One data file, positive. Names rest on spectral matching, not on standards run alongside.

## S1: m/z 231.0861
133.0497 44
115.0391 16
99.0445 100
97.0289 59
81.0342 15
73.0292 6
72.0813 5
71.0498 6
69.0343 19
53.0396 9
Best ion formula, uncertain: C10H15O6+. CE 27.5.
Candidates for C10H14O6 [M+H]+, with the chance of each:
C#CCCC(=O)OCC(O)C(O)C(O)C=O (in silico), p=0.08
2-(2H-pyran-6-yloxy)oxane-3,4,5-triol, OC1COC(OC2=CC=CCO2)C(O)C1O, p=0.06
other, p=0.86
Fragment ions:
m/z 53.0396 C4H5+
m/z 69.0343 C4H5O+
m/z 71.0498 C4H7O+
m/z 73.0292 C3H5O2+
m/z 81.0342 C5H5O+
m/z 97.0289 C5H5O2+
m/z 99.0445 C5H7O2+
m/z 115.0391 C5H7O3+
m/z 133.0497 C5H9O4+ loss of C5H6O2

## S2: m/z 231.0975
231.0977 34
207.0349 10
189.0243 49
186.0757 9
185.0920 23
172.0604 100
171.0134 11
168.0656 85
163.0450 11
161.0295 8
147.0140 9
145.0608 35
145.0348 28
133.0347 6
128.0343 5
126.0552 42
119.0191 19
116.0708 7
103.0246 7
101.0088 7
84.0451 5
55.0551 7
C9H15N2O5+; most likely C9H14N2O5 as [M+H]+. No structure assigned. CE 27.5.
Fragment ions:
m/z 55.0551 C4H7+
m/z 84.0451 C4H6NO+
m/z 116.0708 C5H10NO2+
m/z 126.0552 C6H8NO2+
m/z 128.0343 C5H6NO3+
m/z 145.0608 C5H9N2O3+ loss of C4H6O2
m/z 168.0656 C8H10NO3+ loss of CH5NO2
m/z 172.0604 C7H10NO4+ loss of C2H5NO
m/z 185.0920 C8H13N2O3+ loss of CH2O2
m/z 186.0757 C8H12NO4+ loss of CH3NO
m/z 231.0977 precursor

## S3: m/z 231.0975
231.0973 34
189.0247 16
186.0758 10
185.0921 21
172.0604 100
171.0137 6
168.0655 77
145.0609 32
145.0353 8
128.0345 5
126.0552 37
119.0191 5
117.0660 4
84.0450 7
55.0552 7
C9H15N2O5+; most likely C9H14N2O5 as [M+H]+. No structure assigned. CE 27.5.
Fragment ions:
m/z 55.0552 C4H7+
m/z 84.0450 C4H6NO+
m/z 117.0660 C4H9N2O2+
m/z 126.0552 C6H8NO2+
m/z 128.0345 C5H6NO3+
m/z 145.0609 C5H9N2O3+ loss of C4H6O2
m/z 168.0655 C8H10NO3+ loss of CH5NO2
m/z 172.0604 C7H10NO4+ loss of C2H5NO
m/z 185.0921 C8H13N2O3+ loss of CH2O2
m/z 186.0758 C8H12NO4+ loss of CH3NO
m/z 231.0973 precursor

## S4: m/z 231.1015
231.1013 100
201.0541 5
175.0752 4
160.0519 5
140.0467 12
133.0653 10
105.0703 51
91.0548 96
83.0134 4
Ion formula C14H15O3+; adduct and structure open. CE 27.5.
Fragment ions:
m/z 83.0134 C4H3O2+
m/z 91.0548 C7H7+
m/z 105.0703 C8H9+
m/z 133.0653 C9H9O+ loss of C5H6O2
m/z 140.0467 C7H8O3+•
m/z 175.0752 C11H11O2+ loss of C3H4O
m/z 201.0541 C12H9O3+ loss of C2H6
m/z 231.1013 precursor

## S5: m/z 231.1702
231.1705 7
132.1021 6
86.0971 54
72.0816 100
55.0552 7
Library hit: ValylIsoleucine; C11H22N2O3; [M+H]+; CCC(C)C(NC(=O)C(N)C(C)C)C(=O)O. Regioisomers cannot be ruled out by MS2. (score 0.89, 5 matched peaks). CE 27.5.
Fragment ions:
m/z 55.0552 C4H7+
m/z 72.0816 C4H10N+
m/z 86.0971 C5H12N+
m/z 132.1021 C6H14NO2+ loss of C5H9NO
m/z 231.1705 precursor

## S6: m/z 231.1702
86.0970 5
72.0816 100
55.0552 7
C11H23N2O3+; most likely C11H22N2O3 as [M+H]+. No structure assigned. CE 27.5.
Candidates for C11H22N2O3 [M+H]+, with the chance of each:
Valylleucine, CC(C)CC(NC(=O)C(N)C(C)C)C(=O)O, p=0.08
ValylIsoleucine, CCC(C)C(NC(=O)C(N)C(C)C)C(=O)O, p=0.05
other, p=0.87
Fragment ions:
m/z 55.0552 C4H7+
m/z 72.0816 C4H10N+
m/z 86.0970 C5H12N+

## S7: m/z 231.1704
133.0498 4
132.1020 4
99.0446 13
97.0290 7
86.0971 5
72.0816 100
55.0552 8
C11H23N2O3+; most likely C11H22N2O3 as [M+H]+. No structure assigned. CE 27.5.
Candidates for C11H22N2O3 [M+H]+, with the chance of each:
Valylleucine, CC(C)CC(NC(=O)C(N)C(C)C)C(=O)O, p=0.08
ValylIsoleucine, CCC(C)C(NC(=O)C(N)C(C)C)C(=O)O, p=0.05
other, p=0.87
Fragment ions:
m/z 55.0552 C4H7+
m/z 72.0816 C4H10N+
m/z 86.0971 C5H12N+
m/z 97.0290 C5H5O2+
m/z 99.0446 C5H7O2+
m/z 132.1020 C6H14NO2+ loss of C5H9NO

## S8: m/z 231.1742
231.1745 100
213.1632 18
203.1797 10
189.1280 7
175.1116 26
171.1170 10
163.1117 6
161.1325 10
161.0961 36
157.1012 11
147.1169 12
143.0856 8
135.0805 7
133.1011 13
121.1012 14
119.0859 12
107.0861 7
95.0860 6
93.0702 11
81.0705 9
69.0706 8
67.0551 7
Ion formula C16H23O+; adduct and structure open. CE 27.5.
Fragment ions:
m/z 67.0551 C5H7+
m/z 69.0706 C5H9+
m/z 81.0705 C6H9+
m/z 93.0702 C7H9+
m/z 95.0860 C7H11+
m/z 107.0861 C8H11+
m/z 119.0859 C9H11+
m/z 121.1012 C9H13+
m/z 133.1011 C10H13+ loss of C6H10O
m/z 135.0805 C9H11O+ loss of C7H12
m/z 143.0856 C11H11+ loss of C5H12O
m/z 147.1169 C11H15+ loss of C5H8O
m/z 157.1012 C12H13+ loss of C4H10O
m/z 161.0961 C11H13O+ loss of C5H10
m/z 161.1325 C12H17+ loss of C4H6O
m/z 163.1117 C11H15O+ loss of C5H8
m/z 171.1170 C13H15+ loss of C3H8O
m/z 175.1116 C12H15O+ loss of C4H8
m/z 189.1280 C13H17O+ loss of C3H6
m/z 203.1797 C15H23+ loss of CO
m/z 213.1632 C16H21+ loss of H2O
m/z 231.1745 precursor

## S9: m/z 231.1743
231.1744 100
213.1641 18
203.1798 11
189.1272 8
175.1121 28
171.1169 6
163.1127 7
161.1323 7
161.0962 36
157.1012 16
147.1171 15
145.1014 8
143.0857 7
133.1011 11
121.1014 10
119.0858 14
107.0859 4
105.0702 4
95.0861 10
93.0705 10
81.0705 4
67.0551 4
Ion formula C16H23O+; adduct and structure open. CE 27.5.
Fragment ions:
m/z 67.0551 C5H7+
m/z 81.0705 C6H9+
m/z 93.0705 C7H9+
m/z 95.0861 C7H11+
m/z 105.0702 C8H9+
m/z 107.0859 C8H11+
m/z 119.0858 C9H11+
m/z 121.1014 C9H13+
m/z 133.1011 C10H13+ loss of C6H10O
m/z 143.0857 C11H11+ loss of C5H12O
m/z 145.1014 C11H13+ loss of C5H10O
m/z 147.1171 C11H15+ loss of C5H8O
m/z 157.1012 C12H13+ loss of C4H10O
m/z 161.0962 C11H13O+ loss of C5H10
m/z 161.1323 C12H17+ loss of C4H6O
m/z 163.1127 C11H15O+ loss of C5H8
m/z 171.1169 C13H15+ loss of C3H8O
m/z 175.1121 C12H15O+ loss of C4H8
m/z 189.1272 C13H17O+ loss of C3H6
m/z 203.1798 C15H23+ loss of CO
m/z 213.1641 C16H21+ loss of H2O
m/z 231.1744 precursor

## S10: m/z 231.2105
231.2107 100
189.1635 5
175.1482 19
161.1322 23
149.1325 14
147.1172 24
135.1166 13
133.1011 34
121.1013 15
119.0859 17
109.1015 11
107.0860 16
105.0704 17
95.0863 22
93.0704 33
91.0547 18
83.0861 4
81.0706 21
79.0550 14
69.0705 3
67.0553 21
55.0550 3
Ion formula C17H27+; adduct and structure open. CE 27.5.
Fragment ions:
m/z 55.0550 C4H7+
m/z 67.0553 C5H7+
m/z 69.0705 C5H9+
m/z 79.0550 C6H7+
m/z 81.0706 C6H9+
m/z 83.0861 C6H11+
m/z 91.0547 C7H7+
m/z 93.0704 C7H9+
m/z 95.0863 C7H11+
m/z 105.0704 C8H9+
m/z 107.0860 C8H11+
m/z 109.1015 C8H13+
m/z 119.0859 C9H11+
m/z 121.1013 C9H13+
m/z 133.1011 C10H13+ loss of C7H14
m/z 135.1166 C10H15+ loss of C7H12
m/z 147.1172 C11H15+ loss of C6H12
m/z 149.1325 C11H17+ loss of C6H10
m/z 161.1322 C12H17+ loss of C5H10
m/z 175.1482 C13H19+ loss of C4H8
m/z 189.1635 C14H21+ loss of C3H6
m/z 231.2107 precursor

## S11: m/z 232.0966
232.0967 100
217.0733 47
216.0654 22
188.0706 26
C13H14NO3+; most likely C13H13NO3 as [M+H]+. No structure assigned. CE 27.5.
Fragment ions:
m/z 188.0706 C11H10NO2+ loss of C2H4O
m/z 216.0654 C12H10NO3+ loss of CH4
m/z 217.0733 C12H11NO3+•
m/z 232.0967 precursor

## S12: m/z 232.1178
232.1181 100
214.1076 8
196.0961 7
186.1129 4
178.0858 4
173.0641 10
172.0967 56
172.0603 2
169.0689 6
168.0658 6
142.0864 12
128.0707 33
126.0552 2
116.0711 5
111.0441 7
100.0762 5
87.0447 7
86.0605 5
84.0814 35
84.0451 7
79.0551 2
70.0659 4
C10H18NO5+; most likely C10H17NO5 as [M+H]+. No structure assigned. CE 27.5.
Fragment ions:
m/z 70.0659 C4H8N+
m/z 79.0551 C6H7+
m/z 84.0451 C4H6NO+
m/z 84.0814 C5H10N+
m/z 86.0605 C4H8NO+
m/z 87.0447 C4H7O2+
m/z 100.0762 C5H10NO+
m/z 111.0441 C6H7O2+
m/z 116.0711 C5H10NO2+
m/z 126.0552 C6H8NO2+
m/z 128.0707 C6H10NO2+
m/z 142.0864 C7H12NO2+ loss of C3H6O3
m/z 168.0658 C8H10NO3+ loss of C2H8O2
m/z 172.0603 C7H10NO4+ loss of C3H8O
m/z 172.0967 C8H14NO3+ loss of C2H4O2
m/z 178.0858 C10H12NO2+ loss of 3 H2O
m/z 186.1129 C9H16NO3+ loss of CH2O2
m/z 196.0961 C10H14NO3+ loss of 2 H2O
m/z 214.1076 C10H16NO4+ loss of H2O
m/z 232.1181 precursor

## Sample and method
Species named by the depositors: Coptis chinensis
MS platform: Q Exactive
Data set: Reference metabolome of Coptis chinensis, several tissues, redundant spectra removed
